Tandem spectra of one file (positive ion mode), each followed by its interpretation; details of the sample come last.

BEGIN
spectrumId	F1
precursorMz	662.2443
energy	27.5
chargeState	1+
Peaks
79.018 [3]
103.055 [4]
131.049 [7] (C9H7O+)
137.060 [10] (C8H9O2+)
143.034 [5] (C6H7O4+)
143.085 [2]
151.075 [2]
153.018 [100] (C7H5O4+)
163.075 [17] (C10H11O2+)
171.081 [3]
175.075 [5] (C11H11O2+)
177.091 [3]
373.128 [5] (C20H21O7+)
483.165 [16] (C26H27O9+)
END
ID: C32H40NO14+; most likely C32H36O14 as [M+NH4]+. No structure assigned.

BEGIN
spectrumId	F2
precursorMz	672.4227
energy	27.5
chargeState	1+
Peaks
60.082 [5] (C3H10N+)
71.074 [3]
86.097 [29] (C5H12N+)
98.984 [3]
104.107 [2]
125.000 [19] (C2H6O4P+)
184.073 [100] (C5H15NO4P+)
672.420 [3] (precursor)
END
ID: Composition C35H63NO9P+; not identified further. Class: Glycerophospholipids.

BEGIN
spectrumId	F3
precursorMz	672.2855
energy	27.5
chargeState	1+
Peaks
85.029 [3]
91.055 [3]
103.055 [7] (C8H7+)
131.049 [16] (C9H7O+)
137.060 [26] (C8H9O2+)
151.075 [16] (C9H11O2+)
161.059 [3]
163.075 [44] (C10H11O2+)
175.076 [3]
177.091 [100] (C11H13O2+)
189.091 [5] (C12H13O2+)
221.117 [21] (C13H17O3+)
227.107 [4] (C15H15O2+)
255.101 [4] (C16H15O3+)
287.128 [8] (C17H19O4+)
313.143 [8] (C19H21O4+)
331.154 [36] (C19H23O5+)
343.154 [3]
END
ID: C31H46NO15+; most likely C31H42O15 as [M+NH4]+. No structure assigned. Class: 2-arylbenzofuran flavonoids.
Chance of each structure for C31H42O15 [M+NH4]+: COc1cc(C2Oc3c(OC)cc(CCCO)cc3C2COC2OC(COC3OCC(O)(CO)C3O)C(O)C(O)C2O)ccc1O (8%); COc1cc(C2Oc3c(OC)cc(CCCO)cc3C2COC2OC(COC3OCC(O)C(O)C3O)C(O)C(O)C2O)ccc1O (in silico) (5%); other (87%)

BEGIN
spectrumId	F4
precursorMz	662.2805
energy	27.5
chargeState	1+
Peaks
91.055 [20] (C7H7+)
103.054 [20] (C8H7+)
106.042 [14] (C7H6O+•)
121.065 [29] (C8H9O+)
131.049 [17] (C9H7O+)
137.060 [24] (C8H9O2+)
149.060 [48] (C9H9O2+)
153.018 [47] (C7H5O4+)
161.059 [17] (C10H9O2+)
163.075 [23] (C10H11O2+)
167.071 [31] (C9H11O3+)
177.055 [26] (C10H9O3+)
179.070 [16] (C10H11O3+)
181.049 [46] (C9H9O4+)
181.085 [28] (C10H13O3+)
191.070 [50] (C11H11O3+)
203.070 [14] (C12H11O3+)
209.081 [100] (C11H13O4+)
END
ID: C33H44NO13+; most likely C33H40O13 as [M+NH4]+. No structure assigned.

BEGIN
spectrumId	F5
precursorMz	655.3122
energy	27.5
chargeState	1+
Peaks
407.225 [3]
419.182 [3] (C21H27N2O7+)
433.206 [5]
434.212 [4] (C30H28NO2+)
435.217 [9]
447.178 [2] (C25H25N3O5+•)
462.204 [5] (C26H28N3O5+)
463.212 [5] (C28H31O6+)
475.213 [2]
477.225 [2]
509.254 [2]
521.256 [10]
549.249 [20] (C33H33N4O4+)
563.266 [3] (C34H35N4O4+ loss of C3H8O3)
581.273 [4]
595.292 [10] (C35H39N4O5+ loss of C2H4O2)
609.270 [11] (C35H37N4O6+ loss of C2H6O)
655.310 [100] (precursor)
END
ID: C37H43N4O7+; most likely C37H42N4O7 as [M+H]+. No structure assigned. Class: Tetrapyrroles and derivatives.

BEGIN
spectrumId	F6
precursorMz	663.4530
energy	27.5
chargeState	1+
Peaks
57.071 [54]
91.055 [5]
147.116 [6]
233.036 [7]
251.046 [17]
307.109 [4]
327.078 [100] (C18H16O4P+)
328.082 [4]
383.140 [88] (C22H24O4P+)
384.144 [5]
439.203 [79] (C26H32O4P+)
495.266 [76] (C30H40O4P+)
496.265 [5]
551.328 [92] (C34H48O4P+)
552.328 [5]
607.390 [61] (C38H56O4P+ loss of C4H8)
608.394 [4]
663.455 [14] (precursor)
END
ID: Level 3: C42H63O4P | [M+H]+ | Tris(2,4-di-tert-butylphenyl)phosphate or isomer | CC(C)(C)c1ccc(OP(=O)(Oc2ccc(C(C)(C)C)cc2C(C)(C)C)Oc2ccc(C(C)(C)C)cc2C(C)(C)C)c(C(C)(C)C)c1.

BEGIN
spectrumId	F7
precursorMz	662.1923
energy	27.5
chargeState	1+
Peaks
65.039 [6] (C5H5+)
81.034 [5] (C5H5O+)
85.029 [5] (C4H5O2+)
93.034 [11] (C6H5O+)
109.029 [3]
111.044 [27] (C6H7O2+)
127.039 [2]
137.023 [100] (C7H5O3+)
139.039 [60] (C7H7O3+)
155.034 [80] (C7H7O4+)
167.034 [73] (C8H7O4+)
END
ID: C27H36NO18+; most likely C27H32O18 as [M+NH4]+. No structure assigned.

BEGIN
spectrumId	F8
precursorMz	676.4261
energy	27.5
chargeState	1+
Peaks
55.055 [37] (C4H7+)
57.034 [24] (C3H5O+)
67.055 [76] (C5H7+)
79.055 [35] (C6H7+)
81.034 [100] (C5H5O+)
81.070 [41] (C6H9+)
83.086 [27] (C6H11+)
91.055 [39] (C7H7+)
93.070 [22] (C7H9+)
95.049 [36] (C6H7O+)
105.070 [24] (C8H9+)
107.086 [18] (C8H11+)
109.101 [55] (C8H13+)
119.086 [20] (C9H11+)
193.122 [29] (C12H17O2+)
229.143 [40] (C12H21O4+)
267.159 [89] (C15H23O4+)
421.258 [18]
END
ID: C34H62NO12+; most likely C34H58O12 as [M+NH4]+. No structure assigned.

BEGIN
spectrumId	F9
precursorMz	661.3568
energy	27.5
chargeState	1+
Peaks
69.069 [7] (C5H9+)
85.028 [8] (C4H5O2+)
95.085 [12]
105.069 [9]
107.084 [13]
109.100 [7]
119.086 [10] (C9H11+)
131.086 [8] (C10H11+)
145.101 [10] (C11H13+)
157.101 [8] (C12H13+)
199.148 [8] (C15H19+)
267.174 [9] (C19H23O+)
281.190 [8] (C20H25O+)
285.185 [39] (C19H25O2+)
321.221 [9] (C23H29O+)
339.231 [26] (C23H31O2+)
395.294 [100] (C27H39O2+)
413.304 [27] (C27H41O3+)
END
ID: Composition C36H53O11+; not identified further. Class: Steroids and steroid derivatives.

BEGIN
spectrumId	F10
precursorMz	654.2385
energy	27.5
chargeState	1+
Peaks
69.034 [24] (C4H5O+)
81.034 [28] (C5H5O+)
85.029 [55] (C4H5O2+)
87.008 [22] (C3H3O3+)
97.029 [28] (C5H5O2+)
109.029 [27] (C6H5O2+)
127.039 [44] (C6H7O3+)
137.060 [88] (C8H9O2+)
145.065 [29] (C10H9O+)
167.070 [39] (C9H11O3+)
173.060 [49] (C11H9O2+)
175.075 [100] (C11H11O2+)
187.075 [43] (C12H11O2+)
205.086 [92] (C12H13O3+)
217.086 [46] (C13H13O3+)
235.096 [51] (C13H15O4+)
265.107 [33] (C14H17O5+)
371.148 [44] (C21H23O6+)
END
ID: C30H40NO15+; most likely C30H36O15 as [M+NH4]+. No structure assigned. Class: Lignan glycosides.

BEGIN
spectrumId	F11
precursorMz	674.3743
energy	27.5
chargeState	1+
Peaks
57.034 [14] (C3H5O+)
67.055 [18] (C5H7+)
79.055 [16] (C6H7+)
81.034 [77] (C5H5O+)
81.070 [21] (C6H9+)
83.086 [18] (C6H11+)
85.029 [14] (C4H5O2+)
91.055 [23] (C7H7+)
93.070 [14] (C7H9+)
95.050 [27] (C6H7O+)
105.070 [17] (C8H9+)
119.086 [16] (C9H11+)
193.122 [38] (C12H17O2+)
211.133 [27] (C12H19O3+)
267.159 [100] (C15H23O4+)
285.169 [26] (C15H25O5+)
459.274 [52]
477.284 [39] (C27H41O7+)
END
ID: C33H56NO13+; most likely C33H52O13 as [M+NH4]+. No structure assigned.

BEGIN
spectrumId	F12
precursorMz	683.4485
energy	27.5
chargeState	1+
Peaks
67.055 [2] (C5H7+)
69.071 [1] (C5H9+)
79.055 [2] (C6H7+)
81.071 [4] (C6H9+)
91.054 [1] (C7H7+)
93.071 [3] (C7H9+)
95.086 [2] (C7H11+)
105.070 [2] (C8H9+)
107.086 [1] (C8H11+)
109.101 [1] (C8H13+)
117.070 [1] (C9H9+)
119.086 [1] (C9H11+)
317.209 [1] (C18H30NaO3+)
333.204 [6] (C18H30NaO4+)
373.235 [1] (C21H34NaO4+)
389.227 [4]
571.476 [1]
683.449 [100] (precursor)
END
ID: C39H64NaO8+; most likely C39H64O8 as [M+Na]+. No structure assigned.

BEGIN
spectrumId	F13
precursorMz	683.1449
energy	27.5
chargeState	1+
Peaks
69.034 [6] (C4H5O+)
73.029 [3]
81.034 [5] (C5H5O+)
85.029 [9] (C4H5O2+)
87.008 [4]
97.029 [5] (C5H5O2+)
99.044 [2]
109.029 [6] (C6H5O2+)
127.039 [8] (C6H7O3+)
137.023 [2]
145.049 [3]
153.018 [3]
159.029 [3]
229.050 [3]
231.049 [3]
257.044 [2]
303.049 [100] (C15H11O7+)
304.053 [3]
END
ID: Composition C29H31O19+; not identified further.

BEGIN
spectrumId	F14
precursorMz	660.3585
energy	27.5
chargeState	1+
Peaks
67.055 [30] (C5H7+)
79.055 [19] (C6H7+)
81.034 [33] (C5H5O+)
81.070 [18] (C6H9+)
85.029 [18] (C4H5O2+)
91.055 [88] (C7H7+)
93.070 [12] (C7H9+)
95.050 [15] (C6H7O+)
105.070 [45] (C8H9+)
133.101 [100] (C10H13+)
161.096 [17] (C11H13O+)
193.122 [23] (C12H17O2+)
211.133 [30] (C12H19O3+)
253.143 [54] (C14H21O4+)
267.159 [27] (C15H23O4+)
285.169 [47] (C15H25O5+)
445.258 [30]
463.268 [81] (C26H39O7+)
END
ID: C32H54NO13+; most likely C32H50O13 as [M+NH4]+. No structure assigned.

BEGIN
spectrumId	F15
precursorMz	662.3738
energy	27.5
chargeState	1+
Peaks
57.034 [21] (C3H5O+)
67.055 [50] (C5H7+)
79.055 [45] (C6H7+)
81.034 [54] (C5H5O+)
81.071 [30] (C6H9+)
83.086 [18] (C6H11+)
91.055 [34] (C7H7+)
93.070 [43] (C7H9+)
95.050 [22] (C6H7O+)
107.086 [24] (C8H11+)
135.117 [40] (C10H15+)
193.122 [35] (C12H17O2+)
211.133 [50] (C12H19O3+)
255.159 [77] (C14H23O4+)
267.159 [26] (C15H23O4+)
285.169 [34] (C15H25O5+)
447.274 [68]
465.285 [100] (C26H41O7+)
END
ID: C32H56NO13+; most likely C32H52O13 as [M+NH4]+. No structure assigned.

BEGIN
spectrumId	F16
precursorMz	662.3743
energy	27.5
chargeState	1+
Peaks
67.055 [33] (C5H7+)
79.055 [32] (C6H7+)
81.034 [22] (C5H5O+)
81.071 [21] (C6H9+)
91.055 [21] (C7H7+)
93.070 [32] (C7H9+)
95.050 [20] (C6H7O+)
105.070 [15] (C8H9+)
107.086 [27] (C8H11+)
119.086 [11] (C9H11+)
135.117 [31] (C10H15+)
193.122 [16] (C12H17O2+)
211.133 [14] (C12H19O3+)
255.159 [42] (C14H23O4+)
267.159 [13] (C15H23O4+)
285.169 [12] (C15H25O5+)
447.274 [30]
465.284 [100] (C26H41O7+)
END
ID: C32H56NO13+; most likely C32H52O13 as [M+NH4]+. No structure assigned.

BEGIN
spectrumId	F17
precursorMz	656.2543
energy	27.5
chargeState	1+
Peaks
69.034 [10] (C4H5O+)
81.034 [8] (C5H5O+)
85.029 [22] (C4H5O2+)
97.029 [8] (C5H5O2+)
105.070 [11] (C8H9+)
109.029 [9] (C6H5O2+)
127.039 [14] (C6H7O3+)
133.065 [8] (C9H9O+)
161.060 [14] (C10H9O2+)
167.070 [34] (C9H11O3+)
175.075 [9] (C11H11O2+)
177.091 [100] (C11H13O2+)
181.086 [17] (C10H13O3+)
189.091 [15] (C12H13O2+)
193.086 [53] (C11H13O3+)
221.117 [18] (C13H17O3+)
361.164 [72] (C20H25O6+)
373.164 [13] (C21H25O6+)
END
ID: C30H42NO15+; most likely C30H38O15 as [M+NH4]+. No structure assigned. Class: 2-arylbenzofuran flavonoids.
Chance of each structure for C30H38O15 [M+NH4]+: COc1cc(C2Oc3c(OC)cc(CCCO)cc3C2COC2OC(COC(=O)CC(=O)O)C(O)C(O)C2O)cc(OC)c1O (in silico) (12%); other (88%)

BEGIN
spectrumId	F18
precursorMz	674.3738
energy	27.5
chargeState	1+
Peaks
57.034 [14] (C3H5O+)
67.055 [22] (C5H7+)
79.055 [24] (C6H7+)
81.034 [77] (C5H5O+)
81.070 [30] (C6H9+)
83.086 [22] (C6H11+)
91.055 [26] (C7H7+)
93.070 [18] (C7H9+)
95.050 [29] (C6H7O+)
105.070 [19] (C8H9+)
119.086 [14] (C9H11+)
193.122 [28] (C12H17O2+)
211.132 [20] (C12H19O3+)
267.159 [100] (C15H23O4+)
283.154 [22] (C15H23O5+)
285.169 [19] (C15H25O5+)
459.274 [48]
477.284 [72] (C27H41O7+)
END
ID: C33H56NO13+; most likely C33H52O13 as [M+NH4]+. No structure assigned.

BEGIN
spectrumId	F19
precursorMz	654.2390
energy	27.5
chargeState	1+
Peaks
79.019 [4]
79.055 [3]
91.055 [4]
93.070 [14] (C7H9+)
97.029 [5] (C5H5O2+)
107.086 [16] (C8H11+)
109.029 [2]
125.023 [3]
127.039 [4] (C6H7O3+)
135.117 [9] (C10H15+)
143.034 [5] (C6H7O4+)
153.018 [100] (C7H5O4+)
154.022 [2]
171.029 [8] (C7H7O5+)
297.060 [6] (C13H13O8+)
467.082 [4] (C20H19O13+)
END
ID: C30H40NO15+; most likely C30H36O15 as [M+NH4]+. No structure assigned.
Chance of each structure for C30H36O15 [M+NH4]+: CC(C)(O)C1CC=C(COC2OC(COC(=O)c3cc(O)c(O)c(O)c3)C(OC(=O)c3cc(O)c(O)c(O)c3)C(O)C2O)CC1 (31%); other (69%)

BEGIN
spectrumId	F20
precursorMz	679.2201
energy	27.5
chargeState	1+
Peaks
105.070 [3] (C8H9+)
137.060 [3] (C8H9O2+)
193.086 [7] (C11H13O3+)
211.096 [4]
219.062 [4] (C10H12NaO4+)
234.086 [29] (C11H15NaO4+•)
271.042 [5] (C9H12NaO8+)
273.075 [7] (C15H13O5+)
274.079 [5]
287.091 [4] (C14H16NaO5+)
288.094 [3]
289.053 [12] (C9H14NaO9+)
383.146 [5] (C20H24NaO6+)
431.168 [3] (C21H28NaO8+)
593.219 [4]
635.230 [57] (C29H40NaO14+ loss of CO2)
636.233 [3]
679.219 [100] (precursor)
END
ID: C30H40NaO16+; most likely C30H40O16 as [M+Na]+. No structure assigned.

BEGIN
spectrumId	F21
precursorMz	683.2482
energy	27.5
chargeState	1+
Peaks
65.039 [2]
89.039 [9] (C7H5+)
91.055 [19] (C7H7+)
103.055 [4] (C8H7+)
117.034 [23] (C8H5O+)
119.049 [35] (C8H7O+)
131.049 [7] (C9H7O+)
137.060 [6] (C8H9O2+)
145.028 [51] (C9H5O2+)
147.044 [100] (C9H7O2+)
149.060 [8] (C9H9O2+)
161.059 [4]
163.039 [2]
163.075 [3]
177.054 [82] (C10H9O3+)
281.080 [4]
END
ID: Composition C39H39O11+; not identified further.

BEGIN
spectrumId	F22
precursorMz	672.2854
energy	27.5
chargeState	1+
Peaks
103.055 [5] (C8H7+)
131.049 [14] (C9H7O+)
137.060 [25] (C8H9O2+)
151.075 [20] (C9H11O2+)
163.075 [48] (C10H11O2+)
175.075 [4] (C11H11O2+)
177.091 [100] (C11H13O2+)
189.091 [9] (C12H13O2+)
219.101 [16] (C13H15O3+)
221.117 [26] (C13H17O3+)
227.106 [5] (C15H15O2+)
255.102 [7] (C16H15O3+)
287.127 [9] (C17H19O4+)
313.143 [7] (C19H21O4+)
331.154 [39] (C19H23O5+)
343.154 [4] (C20H23O5+)
363.071 [5] (C17H15O9+)
364.074 [8]
END
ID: C31H46NO15+; most likely C31H42O15 as [M+NH4]+. No structure assigned.
Chance of each structure for C31H42O15 [M+NH4]+: COc1cc(C2Oc3c(OC)cc(CCCO)cc3C2COC2OC(COC3OCC(O)(CO)C3O)C(O)C(O)C2O)ccc1O (8%); COc1cc(C2Oc3c(OC)cc(CCCO)cc3C2COC2OC(COC3OCC(O)C(O)C3O)C(O)C(O)C2O)ccc1O (in silico) (5%); other (87%)

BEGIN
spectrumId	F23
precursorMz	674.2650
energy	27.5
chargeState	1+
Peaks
85.029 [14] (C4H5O2+)
103.055 [10] (C8H7+)
105.070 [11] (C8H9+)
107.050 [45] (C7H7O+)
121.065 [9] (C8H9O+)
133.065 [9] (C9H9O+)
135.080 [19] (C9H11O+)
137.060 [13] (C8H9O2+)
149.060 [20] (C9H9O2+)
161.060 [12] (C10H9O2+)
163.075 [65] (C10H11O2+)
167.070 [100] (C9H11O3+)
181.086 [30] (C10H13O3+)
191.071 [12] (C11H11O3+)
193.086 [19] (C11H13O3+)
195.102 [83] (C11H15O3+)
211.096 [51] (C11H15O4+)
213.112 [32] (C11H17O4+)
END
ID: Composition C30H44NO16+; not identified further.

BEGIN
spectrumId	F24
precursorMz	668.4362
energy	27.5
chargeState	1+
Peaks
67.055 [80] (C5H7+)
81.034 [63] (C5H5O+)
81.071 [36] (C6H9+)
93.070 [32] (C7H9+)
95.086 [50] (C7H11+)
105.070 [31] (C8H9+)
107.086 [50] (C8H11+)
109.101 [98] (C8H13+)
119.086 [55] (C9H11+)
133.101 [34] (C10H13+)
145.101 [31] (C11H13+)
187.148 [32] (C14H19+)
201.164 [34] (C15H21+)
205.159 [36] (C14H21O+)
229.143 [84] (C12H21O4+)
267.159 [85] (C15H23O4+)
407.330 [45]
421.258 [100] (C24H37O6+)
END
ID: C36H62NO10+; most likely C36H58O10 as [M+NH4]+. No structure assigned.

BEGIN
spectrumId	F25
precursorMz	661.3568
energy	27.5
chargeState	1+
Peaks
69.069 [7] (C5H9+)
85.028 [8] (C4H5O2+)
95.085 [12]
105.069 [9]
107.084 [13]
109.100 [7]
119.086 [10] (C9H11+)
131.086 [8] (C10H11+)
145.101 [10] (C11H13+)
157.101 [8] (C12H13+)
199.148 [8] (C15H19+)
267.174 [9] (C19H23O+)
281.190 [8] (C20H25O+)
285.185 [39] (C19H25O2+)
321.221 [9] (C23H29O+)
339.231 [26] (C23H31O2+)
395.294 [100] (C27H39O2+)
413.304 [27] (C27H41O3+)
END
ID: Composition C36H53O11+; not identified further.

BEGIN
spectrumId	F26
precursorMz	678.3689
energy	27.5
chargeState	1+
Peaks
67.055 [21] (C5H7+)
79.055 [13] (C6H7+)
81.034 [21] (C5H5O+)
81.070 [20] (C6H9+)
91.055 [24] (C7H7+)
93.070 [12] (C7H9+)
105.070 [20] (C8H9+)
107.086 [15] (C8H11+)
109.101 [29] (C8H13+)
133.101 [37] (C10H13+)
151.112 [19] (C10H15O+)
193.122 [16] (C12H17O2+)
211.133 [33] (C12H19O3+)
253.143 [100] (C14H21O4+)
271.154 [24] (C14H23O5+)
285.169 [19] (C15H25O5+)
463.267 [16]
481.279 [52] (C26H41O8+)
END
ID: C32H56NO14+; most likely C32H52O14 as [M+NH4]+. No structure assigned.

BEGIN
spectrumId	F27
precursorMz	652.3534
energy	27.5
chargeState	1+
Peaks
55.055 [41] (C4H7+)
67.055 [33] (C5H7+)
79.055 [27] (C6H7+)
81.034 [50] (C5H5O+)
81.070 [27] (C6H9+)
83.086 [36] (C6H11+)
91.055 [23] (C7H7+)
95.050 [20] (C6H7O+)
97.102 [55] (C7H13+)
125.096 [50] (C8H13O+)
189.112 [38] (C9H17O4+)
193.122 [34] (C12H17O2+)
211.133 [57] (C12H19O3+)
227.128 [78] (C12H19O4+)
245.138 [62] (C12H21O5+)
285.170 [34] (C15H25O5+)
437.253 [24]
455.263 [100] (C24H39O8+)
END
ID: C30H54NO14+; most likely C30H50O14 as [M+NH4]+. No structure assigned.

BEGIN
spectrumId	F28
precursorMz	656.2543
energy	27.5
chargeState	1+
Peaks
69.034 [10] (C4H5O+)
81.034 [8] (C5H5O+)
85.029 [22] (C4H5O2+)
97.029 [8] (C5H5O2+)
105.070 [11] (C8H9+)
109.029 [9] (C6H5O2+)
127.039 [14] (C6H7O3+)
133.065 [8] (C9H9O+)
161.060 [14] (C10H9O2+)
167.070 [34] (C9H11O3+)
175.075 [9] (C11H11O2+)
177.091 [100] (C11H13O2+)
181.086 [17] (C10H13O3+)
189.091 [15] (C12H13O2+)
193.086 [53] (C11H13O3+)
221.117 [18] (C13H17O3+)
361.164 [72] (C20H25O6+)
373.164 [13] (C21H25O6+)
END
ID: C30H42NO15+; most likely C30H38O15 as [M+NH4]+. No structure assigned.
Chance of each structure for C30H38O15 [M+NH4]+: COc1cc(C2Oc3c(OC)cc(CCCO)cc3C2COC2OC(COC(=O)CC(=O)O)C(O)C(O)C2O)cc(OC)c1O (in silico) (12%); other (88%)

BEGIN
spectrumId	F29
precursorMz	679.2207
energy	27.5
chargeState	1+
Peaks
133.065 [3] (C9H9O+)
193.086 [6] (C11H13O3+)
211.095 [3]
219.062 [3] (C10H12NaO4+)
234.086 [25] (C11H15NaO4+•)
235.094 [3] (C11H16NaO4+)
245.063 [3] (C8H14NaO7+)
271.043 [3] (C9H12NaO8+)
273.076 [7] (C15H13O5+)
274.079 [5]
287.091 [3] (C16H15O5+)
289.053 [11] (C9H14NaO9+)
383.147 [6] (C20H24NaO6+)
470.189 [3]
593.218 [4]
635.230 [54] (C29H40NaO14+ loss of CO2)
636.234 [3]
679.221 [100] (precursor)
END
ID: C30H40NaO16+; most likely C30H40O16 as [M+Na]+. No structure assigned.

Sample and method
Study organism: Stachyurus yunnanensis
Instrument: Q Exactive
Data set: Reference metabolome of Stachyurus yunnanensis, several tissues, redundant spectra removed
